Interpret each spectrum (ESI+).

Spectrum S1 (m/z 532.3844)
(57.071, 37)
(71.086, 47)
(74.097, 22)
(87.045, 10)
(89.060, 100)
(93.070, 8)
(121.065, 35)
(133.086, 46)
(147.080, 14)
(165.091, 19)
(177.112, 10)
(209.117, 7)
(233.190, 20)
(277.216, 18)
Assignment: The ion is C28H54NO8+. Class: Benzene and substituted derivatives. Observed at 9.3 min.
Fragment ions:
57.071: C4H9+
71.086: C5H11+
87.045: C4H7O2+
93.070: C7H9+
121.065: C8H9O+
147.080: C10H11O+
165.091: C10H13O2+
209.117: C12H17O3+
233.190: C16H25O+
277.216: C18H29O2+

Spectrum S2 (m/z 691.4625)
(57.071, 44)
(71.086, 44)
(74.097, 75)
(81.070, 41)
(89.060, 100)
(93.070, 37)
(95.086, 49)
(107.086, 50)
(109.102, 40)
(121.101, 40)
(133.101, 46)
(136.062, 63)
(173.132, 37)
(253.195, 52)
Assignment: The ion is C36H67O12+. Another ion of the same compound would help confirm this. Observed at 9.2 min.
Fragment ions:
57.071: C4H9+
71.086: C5H11+
81.070: C6H9+
89.060: C4H9O2+
93.070: C7H9+
95.086: C7H11+
107.086: C8H11+
109.102: C8H13+
253.195: C19H25+

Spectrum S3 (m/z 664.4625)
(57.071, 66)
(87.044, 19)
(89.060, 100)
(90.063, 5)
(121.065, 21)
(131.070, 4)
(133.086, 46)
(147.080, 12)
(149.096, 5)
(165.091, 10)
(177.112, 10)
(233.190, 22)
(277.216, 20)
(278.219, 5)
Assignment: Likely formula C34H62O11 ([M+NH4]+, ion C34H66NO11+). Observed at 9.0 min.
Possible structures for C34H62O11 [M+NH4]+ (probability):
Oxtoxynol-10, CC(C)(C)CC(C)(C)c1ccc(OCCOCCOCCOCCOCCOCCOCCOCCOCCOCCO)cc1 (48%)
CCCCCCCCc1ccc(OCCOCCOCCOCCOCCOCCOCCOCCOCCOCCO)cc1 (10%)
other (42%)
Fragment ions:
57.071: C4H9+
87.044: C4H7O2+
89.060: C4H9O2+
121.065: C8H9O+
131.070: C6H11O3+
147.080: C10H11O+
149.096: C10H13O+
165.091: C10H13O2+
177.112: C8H17O4+
233.190: C16H25O+
277.216: C18H29O2+

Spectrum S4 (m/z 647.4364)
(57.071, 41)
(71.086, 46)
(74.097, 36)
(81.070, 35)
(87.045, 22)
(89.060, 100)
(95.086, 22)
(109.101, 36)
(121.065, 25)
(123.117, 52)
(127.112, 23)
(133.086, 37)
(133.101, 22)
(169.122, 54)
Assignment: The ion is C34H63O11+. Another ion of the same compound would help confirm this. Observed at 9.2 min.
Fragment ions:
57.071: C4H9+
71.086: C5H11+
81.070: C6H9+
87.045: C4H7O2+
89.060: C4H9O2+
95.086: C7H11+
109.101: C8H13+
121.065: C8H9O+
127.112: C8H15O+
169.122: C10H17O2+

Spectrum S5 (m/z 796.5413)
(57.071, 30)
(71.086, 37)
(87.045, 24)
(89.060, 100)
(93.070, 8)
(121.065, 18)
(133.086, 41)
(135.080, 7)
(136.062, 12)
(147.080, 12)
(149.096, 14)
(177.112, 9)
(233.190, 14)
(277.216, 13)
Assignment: Likely formula C40H74O14 ([M+NH4]+, ion C40H78NO14+). Class: Benzene and substituted derivatives. Observed at 9.1 min.
Possible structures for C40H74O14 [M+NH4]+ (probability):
Triton X-100.13, CC(C)(C)CC(C)(C)c1ccc(OCCOCCOCCOCCOCCOCCOCCOCCOCCOCCOCCOCCOCCO)cc1 (48%)
CCCCCCCCc1ccc(OCCOCCOCCOCCOCCOCCOCCOCCOCCOCCOCCOCCOCCO)cc1 (15%)
other (37%)
Fragment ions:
57.071: C4H9+
71.086: C5H11+
87.045: C4H7O2+
89.060: C4H9O2+
93.070: C7H9+
121.065: C8H9O+
135.080: C9H11O+
147.080: C10H11O+
149.096: C10H13O+
177.112: C8H17O4+
233.190: C16H25O+
277.216: C18H29O2+

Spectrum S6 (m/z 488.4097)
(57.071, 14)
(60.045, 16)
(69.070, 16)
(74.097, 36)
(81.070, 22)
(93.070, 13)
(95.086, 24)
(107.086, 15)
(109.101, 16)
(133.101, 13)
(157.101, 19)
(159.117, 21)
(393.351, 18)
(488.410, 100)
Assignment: The ion is C31H54NO3+. Observed at 9.2 min.
Fragment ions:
57.071: C4H9+
69.070: C5H9+
81.070: C6H9+
93.070: C7H9+
95.086: C7H11+
107.086: C8H11+
109.101: C8H13+
393.351: C29H45+ (C2H9NO3 lost)
488.410: precursor

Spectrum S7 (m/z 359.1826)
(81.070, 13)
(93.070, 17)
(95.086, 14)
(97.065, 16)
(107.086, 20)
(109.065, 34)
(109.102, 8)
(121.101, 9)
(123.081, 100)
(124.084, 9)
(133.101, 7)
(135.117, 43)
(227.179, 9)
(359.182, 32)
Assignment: The ion is C19H28NaO5+. Another ion of the same compound would help confirm this. Observed at 9.4 min.
Fragment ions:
81.070: C6H9+
93.070: C7H9+
95.086: C7H11+
97.065: C6H9O+
107.086: C8H11+
109.065: C7H9O+
109.102: C8H13+
123.081: C8H11O+
227.179: C17H23+
359.182: precursor

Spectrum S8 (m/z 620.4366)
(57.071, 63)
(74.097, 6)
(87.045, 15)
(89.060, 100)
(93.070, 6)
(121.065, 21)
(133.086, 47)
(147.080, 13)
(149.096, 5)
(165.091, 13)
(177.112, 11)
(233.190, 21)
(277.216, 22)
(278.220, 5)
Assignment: Likely formula C32H58O10 ([M+NH4]+, ion C32H62NO10+). Observed at 9.1 min.
Possible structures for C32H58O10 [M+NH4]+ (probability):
Igepal CA, CC(C)(C)CC(C)(C)c1ccc(OCCOCCOCCOCCOCCOCCOCCOCCOCCO)cc1 (48%)
CCCCCCCCc1ccc(OCCOCCOCCOCCOCCOCCOCCOCCOCCO)cc1 (10%)
other (42%)
Fragment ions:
57.071: C4H9+
87.045: C4H7O2+
89.060: C4H9O2+
93.070: C7H9+
121.065: C8H9O+
147.080: C10H11O+
149.096: C10H13O+
165.091: C10H13O2+
177.112: C8H17O4+
233.190: C16H25O+
277.216: C18H29O2+

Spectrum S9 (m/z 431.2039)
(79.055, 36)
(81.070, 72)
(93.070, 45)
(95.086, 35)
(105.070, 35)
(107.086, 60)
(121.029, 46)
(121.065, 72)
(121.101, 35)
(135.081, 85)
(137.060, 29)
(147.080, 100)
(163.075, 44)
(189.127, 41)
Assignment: Likely formula C22H32O7 ([M+Na]+, ion C22H32NaO7+). Observed at 9.4 min.
Fragment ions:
79.055: C6H7+
81.070: C6H9+
93.070: C7H9+
95.086: C7H11+
105.070: C8H9+
107.086: C8H11+
121.029: C7H5O2+
121.065: C8H9O+
135.081: C9H11O+
137.060: C8H9O2+
147.080: C10H11O+
163.075: C10H11O2+
189.127: C13H17O+

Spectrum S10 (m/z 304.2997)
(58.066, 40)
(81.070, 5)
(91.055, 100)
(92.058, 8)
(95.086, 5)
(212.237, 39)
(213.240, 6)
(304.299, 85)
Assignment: [M]+ of C21H38N: Benzododecinium, CCCCCCCCCCCC[N+](C)(C)Cc1ccccc1, or an isomer much like it. Class: Benzene and substituted derivatives. Observed at 9.0 min.
Possible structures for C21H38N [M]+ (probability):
Benzododecinium, CCCCCCCCCCCC[N+](C)(C)Cc1ccccc1 (93%)
other (7%)
Fragment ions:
58.066: C3H8N+
81.070: C6H9+
91.055: C7H7+
95.086: C7H11+
212.237: C14H30N+ (C7H8 lost)
304.299: precursor

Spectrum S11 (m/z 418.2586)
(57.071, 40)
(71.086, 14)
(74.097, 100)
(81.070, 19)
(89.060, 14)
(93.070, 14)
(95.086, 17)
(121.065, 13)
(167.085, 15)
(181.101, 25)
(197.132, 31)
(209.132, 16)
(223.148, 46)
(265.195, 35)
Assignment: The ion is C24H36NO5+. Observed at 9.0 min.
Fragment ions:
57.071: C4H9+
71.086: C5H11+
81.070: C6H9+
93.070: C7H9+
95.086: C7H11+
121.065: C8H9O+
167.085: C13H11+
181.101: C14H13+
197.132: C15H17+
209.132: C16H17+
223.148: C17H19+
265.195: C20H25+

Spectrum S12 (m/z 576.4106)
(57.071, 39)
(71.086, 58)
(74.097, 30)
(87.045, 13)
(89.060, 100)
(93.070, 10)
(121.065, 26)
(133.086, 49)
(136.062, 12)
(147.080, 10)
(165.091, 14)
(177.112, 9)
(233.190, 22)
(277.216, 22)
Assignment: The ion is C30H58NO9+. Class: Benzene and substituted derivatives. Observed at 9.2 min.
Fragment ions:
57.071: C4H9+
71.086: C5H11+
87.045: C4H7O2+
89.060: C4H9O2+
93.070: C7H9+
121.065: C8H9O+
147.080: C10H11O+
165.091: C10H13O2+
177.112: C8H17O4+
233.190: C16H25O+
277.216: C18H29O2+

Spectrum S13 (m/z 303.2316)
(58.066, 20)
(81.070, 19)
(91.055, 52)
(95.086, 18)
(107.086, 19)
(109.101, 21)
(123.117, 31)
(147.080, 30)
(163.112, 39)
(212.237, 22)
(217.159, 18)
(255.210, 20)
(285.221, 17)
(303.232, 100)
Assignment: The ion is C20H31O2+. Class: Prenol lipids. Observed at 9.1 min.
Fragment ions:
81.070: C6H9+
91.055: C7H7+
95.086: C7H11+
107.086: C8H11+
109.101: C8H13+
147.080: C10H11O+
163.112: C11H15O+
217.159: C15H21O+ (C5H10O lost)
255.210: C19H27+ (CH4O2 lost)
285.221: C20H29O+ (H2O lost)
303.232: precursor

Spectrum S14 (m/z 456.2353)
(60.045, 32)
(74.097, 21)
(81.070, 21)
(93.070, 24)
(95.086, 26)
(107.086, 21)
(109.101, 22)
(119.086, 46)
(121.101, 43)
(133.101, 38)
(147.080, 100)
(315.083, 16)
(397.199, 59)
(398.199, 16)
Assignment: The ion is C24H35NNaO6+. Another ion of the same compound would help confirm this. Observed at 9.0 min.
Fragment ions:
60.045: C2H6NO+
74.097: C4H12N+
81.070: C6H9+
93.070: C7H9+
95.086: C7H11+
107.086: C8H11+
109.101: C8H13+
119.086: C9H11+
147.080: C10H11O+
315.083: C15H16NaO6+
397.199: C22H30NaO5+ (C2H5NO lost)

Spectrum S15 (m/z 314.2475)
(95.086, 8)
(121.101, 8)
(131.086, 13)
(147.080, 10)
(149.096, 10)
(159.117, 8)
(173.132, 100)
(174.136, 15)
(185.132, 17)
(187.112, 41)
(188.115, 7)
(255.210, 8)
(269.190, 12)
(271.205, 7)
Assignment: The ion is C21H32NO+. Observed at 9.4 min.
Fragment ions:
95.086: C7H11+
147.080: C10H11O+
149.096: C10H13O+
185.132: C14H17+
187.112: C13H15O+
255.210: C19H27+ (C2H5NO lost)
269.190: C19H25O+ (C2H7N lost)

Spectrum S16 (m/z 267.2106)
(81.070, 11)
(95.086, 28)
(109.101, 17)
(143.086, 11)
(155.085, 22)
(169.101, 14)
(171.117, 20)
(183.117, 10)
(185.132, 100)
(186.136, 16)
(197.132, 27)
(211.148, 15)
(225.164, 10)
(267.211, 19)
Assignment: The ion is C20H27+. Observed at 9.3 min.
Fragment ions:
81.070: C6H9+
95.086: C7H11+
109.101: C8H13+
143.086: C11H11+
155.085: C12H11+
169.101: C13H13+ (C7H14 lost)
183.117: C14H15+ (C6H12 lost)
185.132: C14H17+ (C6H10 lost)
197.132: C15H17+ (C5H10 lost)
211.148: C16H19+ (C4H8 lost)
225.164: C17H21+ (C3H6 lost)
267.211: precursor

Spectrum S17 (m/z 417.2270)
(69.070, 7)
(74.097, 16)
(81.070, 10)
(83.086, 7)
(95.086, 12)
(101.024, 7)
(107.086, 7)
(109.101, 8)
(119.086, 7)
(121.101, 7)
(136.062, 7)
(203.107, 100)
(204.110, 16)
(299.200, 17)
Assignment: Likely formula C24H32O6 ([M+H]+, ion C24H33O6+). Observed at 9.4 min.
Fragment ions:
69.070: C5H9+
81.070: C6H9+
83.086: C6H11+
95.086: C7H11+
101.024: C4H5O3+
107.086: C8H11+
109.101: C8H13+
119.086: C9H11+
203.107: C13H15O2+
299.200: C20H27O2+

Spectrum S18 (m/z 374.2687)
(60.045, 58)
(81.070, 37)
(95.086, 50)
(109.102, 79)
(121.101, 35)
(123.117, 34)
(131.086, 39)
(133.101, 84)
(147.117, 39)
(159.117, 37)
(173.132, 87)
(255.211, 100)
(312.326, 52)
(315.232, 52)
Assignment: Likely formula C23H35NO3 ([M+H]+, ion C23H36NO3+). Class: Prenol lipids. Observed at 9.2 min.
Fragment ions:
60.045: C2H6NO+
81.070: C6H9+
95.086: C7H11+
109.102: C8H13+
255.211: C19H27+
315.232: C21H31O2+ (C2H5NO lost)

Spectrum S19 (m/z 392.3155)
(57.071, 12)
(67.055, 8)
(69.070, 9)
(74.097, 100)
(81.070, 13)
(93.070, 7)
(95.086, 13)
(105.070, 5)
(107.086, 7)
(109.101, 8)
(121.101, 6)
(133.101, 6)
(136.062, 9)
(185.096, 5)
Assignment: The ion is C24H42NO3+. Observed at 9.1 min.
Fragment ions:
57.071: C4H9+
67.055: C5H7+
69.070: C5H9+
81.070: C6H9+
93.070: C7H9+
95.086: C7H11+
105.070: C8H9+
107.086: C8H11+
109.101: C8H13+
185.096: C13H13O+

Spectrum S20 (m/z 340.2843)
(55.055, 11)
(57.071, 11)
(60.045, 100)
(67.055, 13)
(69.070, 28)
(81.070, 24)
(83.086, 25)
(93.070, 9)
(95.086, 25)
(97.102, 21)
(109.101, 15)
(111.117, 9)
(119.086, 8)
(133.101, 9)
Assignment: The ion is C20H38NO3+. Observed at 9.1 min.
Fragment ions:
55.055: C4H7+
57.071: C4H9+
60.045: C2H6NO+
67.055: C5H7+
69.070: C5H9+
81.070: C6H9+
83.086: C6H11+
93.070: C7H9+
95.086: C7H11+
97.102: C7H13+
109.101: C8H13+
111.117: C8H15+
119.086: C9H11+

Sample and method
Source given for the study: environmental samples
Mass spectrometer: Q Exactive HF
Study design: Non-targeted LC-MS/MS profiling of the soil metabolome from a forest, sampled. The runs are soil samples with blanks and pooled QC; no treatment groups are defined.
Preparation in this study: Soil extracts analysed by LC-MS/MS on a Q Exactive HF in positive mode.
Material: forest soil
Setting: forest
Method: positive mode LC-MS/MS, Q Exactive HF
Data set: Tuebingen Forest Soil Meta-Metabolome
